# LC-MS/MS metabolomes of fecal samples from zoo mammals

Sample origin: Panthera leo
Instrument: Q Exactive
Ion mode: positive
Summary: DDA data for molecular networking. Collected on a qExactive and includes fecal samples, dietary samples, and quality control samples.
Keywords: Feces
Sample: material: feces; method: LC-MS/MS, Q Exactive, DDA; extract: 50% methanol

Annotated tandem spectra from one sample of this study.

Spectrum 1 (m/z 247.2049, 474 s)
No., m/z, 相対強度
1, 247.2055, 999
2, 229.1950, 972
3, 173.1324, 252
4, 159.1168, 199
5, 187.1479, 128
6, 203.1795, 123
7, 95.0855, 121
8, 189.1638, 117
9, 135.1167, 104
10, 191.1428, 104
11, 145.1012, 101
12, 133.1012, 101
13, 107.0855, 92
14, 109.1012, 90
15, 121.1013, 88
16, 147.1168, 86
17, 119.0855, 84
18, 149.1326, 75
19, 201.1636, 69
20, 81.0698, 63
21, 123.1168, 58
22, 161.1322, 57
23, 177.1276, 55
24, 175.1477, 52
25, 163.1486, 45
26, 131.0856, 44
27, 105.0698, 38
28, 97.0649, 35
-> The ion is C17H27O+. (p = 1.00).
Peak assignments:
- 81.0698 = C6H9+
- 95.0855 = C7H11+
- 107.0855 = C8H11+
- 109.1012 = C8H13+
- 119.0855 = C9H11+
- 121.1013 = C9H13+
- 123.1168 = C9H15+
- 131.0856 = C10H11+
- 133.1012 = C10H13+
- 135.1167 = C10H15+
- 145.1012 = C11H13+
- 147.1168 = C11H15+
- 149.1326 = C11H17+
- 159.1168 = C12H15+
- 161.1322 = C12H17+
- 163.1486 = C12H19+
- 173.1324 = C13H17+
- 175.1477 = C13H19+
- 177.1276 = C12H17O+
- 187.1479 = C14H19+
- 189.1638 = C14H21+
- 191.1428 = C13H19O+
- 201.1636 = C15H21+
- 203.1795 = C15H23+
- 229.1950 = C17H25+
- 247.2055 = C17H27O+ (precursor)

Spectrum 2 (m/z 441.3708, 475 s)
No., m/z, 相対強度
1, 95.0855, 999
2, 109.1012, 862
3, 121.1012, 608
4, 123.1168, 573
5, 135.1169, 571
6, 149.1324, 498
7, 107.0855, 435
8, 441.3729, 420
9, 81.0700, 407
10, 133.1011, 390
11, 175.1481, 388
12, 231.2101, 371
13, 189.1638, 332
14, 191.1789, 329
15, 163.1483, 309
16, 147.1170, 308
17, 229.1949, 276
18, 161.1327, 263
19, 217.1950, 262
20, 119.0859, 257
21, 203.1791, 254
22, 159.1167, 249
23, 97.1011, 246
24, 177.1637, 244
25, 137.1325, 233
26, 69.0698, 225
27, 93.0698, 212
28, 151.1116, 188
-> Ion C30H49O2+, likely [M+H]+ of C30H48O2; structure open. Class: Prenol lipids. (p = 0.83).
Peak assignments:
- 69.0698 = C5H9+
- 81.0700 = C6H9+
- 93.0698 = C7H9+
- 95.0855 = C7H11+
- 97.1011 = C7H13+
- 107.0855 = C8H11+
- 109.1012 = C8H13+
- 119.0859 = C9H11+
- 121.1012 = C9H13+
- 123.1168 = C9H15+
- 133.1011 = C10H13+
- 135.1169 = C10H15+
- 137.1325 = C10H17+
- 147.1170 = C11H15+
- 149.1324 = C11H17+
- 151.1116 = C10H15O+
- 159.1167 = C12H15+
- 161.1327 = C12H17+
- 163.1483 = C12H19+
- 175.1481 = C13H19+
- 177.1637 = C13H21+
- 189.1638 = C14H21+
- 191.1789 = C14H23+
- 203.1791 = C15H23+
- 217.1950 = C16H25+
- 229.1949 = C17H25+
- 231.2101 = C17H27+
- 441.3729 = C30H49O2+ (precursor)
Possible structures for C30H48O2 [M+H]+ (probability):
- allobetulone, CC1(C)CCC23CCC4(C)C(CCC5C6(C)CCC(=O)C(C)(C)C6CCC54C)C2C1OC3: 0.08
- Canophyllal, CC1C(=O)CCC2C1(C)CCC1C2(C)CCC2(C)C3CC(C)(C)CCC3(C=O)CCC12C: 0.06
- none of these: 0.86

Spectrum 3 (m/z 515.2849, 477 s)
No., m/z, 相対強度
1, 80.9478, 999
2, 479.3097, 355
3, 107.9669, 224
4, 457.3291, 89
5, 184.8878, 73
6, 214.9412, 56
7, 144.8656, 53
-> No confident match or formula.

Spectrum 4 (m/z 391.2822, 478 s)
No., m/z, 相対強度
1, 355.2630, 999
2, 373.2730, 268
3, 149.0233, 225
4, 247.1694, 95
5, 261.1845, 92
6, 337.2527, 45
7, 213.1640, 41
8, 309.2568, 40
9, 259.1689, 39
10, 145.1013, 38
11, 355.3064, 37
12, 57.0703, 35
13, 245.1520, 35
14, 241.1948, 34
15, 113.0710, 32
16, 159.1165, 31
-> The ion is C24H39O4+. Class: Steroids and steroid derivatives. (p = 1.00).
Peak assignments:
- 149.0233 = C8H5O3+
- 213.1640 = C16H21+
- 247.1694 = C16H23O2+
- 261.1845 = C17H25O2+
- 309.2568 = C23H33+
- 337.2527 = C24H33O+
- 355.2630 = C24H35O2+
- 373.2730 = C24H37O3+

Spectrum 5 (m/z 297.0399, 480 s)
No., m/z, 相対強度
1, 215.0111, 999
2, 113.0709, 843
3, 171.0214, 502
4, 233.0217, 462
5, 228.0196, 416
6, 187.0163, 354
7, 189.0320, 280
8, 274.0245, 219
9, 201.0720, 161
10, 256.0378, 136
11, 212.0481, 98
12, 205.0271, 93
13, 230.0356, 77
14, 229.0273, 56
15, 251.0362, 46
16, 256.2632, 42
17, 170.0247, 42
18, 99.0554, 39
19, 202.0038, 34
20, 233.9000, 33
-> Not annotated.
